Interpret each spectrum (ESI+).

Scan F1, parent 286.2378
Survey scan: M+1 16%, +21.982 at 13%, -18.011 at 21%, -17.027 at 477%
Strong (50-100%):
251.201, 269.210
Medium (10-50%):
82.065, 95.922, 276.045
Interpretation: Composition C16H32NO3+; not identified further. Confidence 0.94. RT = 23.4 min Collision energy 25.
Annotated peaks: 82.065 C5H8N+ | 251.201 C16H27O2+ (H2O + NH3 lost)

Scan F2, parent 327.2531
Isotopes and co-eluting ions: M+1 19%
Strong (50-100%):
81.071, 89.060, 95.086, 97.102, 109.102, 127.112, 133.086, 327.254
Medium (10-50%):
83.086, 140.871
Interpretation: Ion formula probably C19H35O4+. Confidence 0.81. RT = 23.8 min Collision energy 25.
Annotated peaks: 81.071 C6H9+ | 83.086 C6H11+ | 95.086 C7H11+ | 97.102 C7H13+ | 109.102 C8H13+ | 127.112 C8H15O+ | 327.254 precursor

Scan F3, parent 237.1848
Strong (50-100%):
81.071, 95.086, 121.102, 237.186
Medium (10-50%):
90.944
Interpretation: Composition C15H25O2+; not identified further. Confidence 0.99. RT = 23.4 min Collision energy 25.
Ranked candidates for C15H24O2 [M+H]+: Latia luciferin, CC(=COC=O)CCC1=C(C)CCCC1(C)C, p=12% | Capsidiol, C=C(C)C1CC=C2C(O)CC(O)C(C)C2(C)C1, p=6% | CC1(C)CC2C1CCC1(C)CC23OC1CC3O, p=3% | Dihydropetasol, C=C(C)C1CC2(C)C(=CC1O)CCC(O)C2C, p=3% | something else, p=76%
Annotated peaks: 81.071 C6H9+ | 95.086 C7H11+ | 121.102 C9H13+ | 237.186 precursor

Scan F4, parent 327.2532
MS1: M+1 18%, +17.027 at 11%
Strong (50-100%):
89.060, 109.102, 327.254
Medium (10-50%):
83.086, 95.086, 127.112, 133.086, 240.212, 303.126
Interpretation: Composition C19H35O4+; not identified further. Confidence 1.00. RT = 23.6 min Collision energy 25.
Annotated peaks: 83.086 C6H11+ | 95.086 C7H11+ | 109.102 C8H13+ | 127.112 C8H15O+ | 327.254 precursor

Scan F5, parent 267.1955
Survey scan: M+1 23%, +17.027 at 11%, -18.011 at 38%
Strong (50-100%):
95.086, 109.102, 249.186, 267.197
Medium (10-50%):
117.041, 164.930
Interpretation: Composition C16H27O3+; not identified further. Confidence 0.98. RT = 23.2 min Collision energy 25.
Ranked candidates for C16H26O3 [M+H]+: CC1CCC2C(C)COC3CC4(C)CCC1C32OO4, p=27% | COC(=O)C1=CCC(C(C)(O)CCC=C(C)C)CC1, p=5% | something else, p=68%
Annotated peaks: 95.086 C7H11+ | 109.102 C8H13+ | 249.186 C16H25O2+ (H2O lost) | 267.197 precursor

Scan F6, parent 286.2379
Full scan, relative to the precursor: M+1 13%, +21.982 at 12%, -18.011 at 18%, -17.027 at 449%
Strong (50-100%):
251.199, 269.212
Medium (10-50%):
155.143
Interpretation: Ion C16H32NO3+, likely [M+NH4]+ of C16H28O3; structure open. Confidence 0.97. RT = 22.8 min Collision energy 25.
Annotated peaks: 155.143 C10H19O+ | 269.212 C16H29O3+ (NH3 lost)

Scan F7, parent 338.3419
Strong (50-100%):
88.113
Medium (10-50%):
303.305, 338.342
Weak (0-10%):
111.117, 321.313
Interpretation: Composition C22H44NO+; not identified further. Confidence 0.93. RT = 22.9 min Collision energy 25.
Ranked candidates for C22H43NO [M+H]+: N-pentylheptadec-9-enamide, CCCCCCCC=CCCCCCCCC(=O)NCCCCC, p=35% | something else, p=65%
Annotated peaks: 88.113 C5H14N+ | 111.117 C8H15+ | 338.342 precursor

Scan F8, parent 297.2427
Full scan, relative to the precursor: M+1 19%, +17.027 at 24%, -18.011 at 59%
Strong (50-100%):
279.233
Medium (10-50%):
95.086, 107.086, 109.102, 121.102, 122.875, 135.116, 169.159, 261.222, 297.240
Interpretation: Composition C18H33O3+; not identified further. Confidence 1.00. RT = 23.0 min Collision energy 25.
Annotated peaks: 95.086 C7H11+ | 107.086 C8H11+ | 109.102 C8H13+ | 121.102 C9H13+ | 169.159 C11H21O+ | 261.222 C18H29O+ (2 H2O lost) | 279.233 C18H31O2+ (H2O lost) | 297.240 precursor

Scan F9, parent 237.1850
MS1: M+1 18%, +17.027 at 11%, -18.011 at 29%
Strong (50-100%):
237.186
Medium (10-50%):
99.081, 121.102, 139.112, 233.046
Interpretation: Composition C15H25O2+; not identified further. Confidence 0.99. RT = 23.7 min Collision energy 25.
Ranked candidates for C15H24O2 [M+H]+: (3,3,5-trimethylcyclohexa-1,5-dien-1-yl) hexanoate, CCCCCC(=O)OC1=CC(C)(C)CC(C)=C1, p=35% | CC(C)=CC(=O)CC12CC(CC(O)C1C)C2C, p=7% | Heterocurvistone, CC(C)=CC(=O)CC1(C)OC2(C)CCC1CC2, p=7% | something else, p=51%
Annotated peaks: 99.081 C6H11O+ | 121.102 C9H13+ | 139.112 C9H15O+ (C6H10O lost) | 237.186 precursor

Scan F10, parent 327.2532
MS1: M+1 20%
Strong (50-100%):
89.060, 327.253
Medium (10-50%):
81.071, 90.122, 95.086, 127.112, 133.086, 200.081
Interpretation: Composition C19H35O4+; not identified further. Confidence 1.00. RT = 22.8 min Collision energy 25.
Annotated peaks: 81.071 C6H9+ | 95.086 C7H11+ | 127.112 C8H15O+ | 327.253 precursor

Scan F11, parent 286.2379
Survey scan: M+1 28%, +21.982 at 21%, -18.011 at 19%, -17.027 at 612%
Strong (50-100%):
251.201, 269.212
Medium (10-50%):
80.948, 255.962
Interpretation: Composition C16H32NO3+; not identified further. Confidence 0.96. RT = 23.8 min Collision energy 25.
Ranked candidates for C16H28O3 [M+NH4]+: 3-oxo-2-pentyl-cyclopentanehexanoic acid, CCCCCC1C(=O)CCC1CCCCCC(=O)O, p=12% | something else, p=88%
Annotated peaks: 251.201 C16H27O2+ (H2O + NH3 lost) | 269.212 C16H29O3+ (NH3 lost)

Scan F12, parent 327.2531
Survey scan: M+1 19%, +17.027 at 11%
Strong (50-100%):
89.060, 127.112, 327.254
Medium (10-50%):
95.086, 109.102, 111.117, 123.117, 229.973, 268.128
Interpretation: Ion formula probably C19H35O4+. Confidence 0.86. RT = 24.0 min Collision energy 25.
Annotated peaks: 95.086 C7H11+ | 109.102 C8H13+ | 111.117 C8H15+ | 123.117 C9H15+ | 127.112 C8H15O+ | 327.254 precursor

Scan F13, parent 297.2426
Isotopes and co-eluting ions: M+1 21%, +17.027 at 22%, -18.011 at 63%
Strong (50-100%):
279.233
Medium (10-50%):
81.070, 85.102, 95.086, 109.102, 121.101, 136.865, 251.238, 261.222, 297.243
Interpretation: Composition C18H33O3+; not identified further. Confidence 1.00. RT = 23.4 min Collision energy 25.
Annotated peaks: 81.070 C6H9+ | 85.102 C6H13+ | 95.086 C7H11+ | 109.102 C8H13+ | 121.101 C9H13+ | 251.238 C17H31O+ (CH2O2 lost) | 261.222 C18H29O+ (2 H2O lost) | 279.233 C18H31O2+ (H2O lost) | 297.243 precursor

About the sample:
Species: Homo sapiens
MS platform: Thermo Q Exactive Orbitrap
This injection: a blank or control run
Material: renal cancer cells
Genotype: control shRNA (shNC)
Strain: RCC4
Extract: methanol-chloroform lipid extraction
Medium: DMEM with 10% fetal bovine serum
Method: positive ion mode
Dataset: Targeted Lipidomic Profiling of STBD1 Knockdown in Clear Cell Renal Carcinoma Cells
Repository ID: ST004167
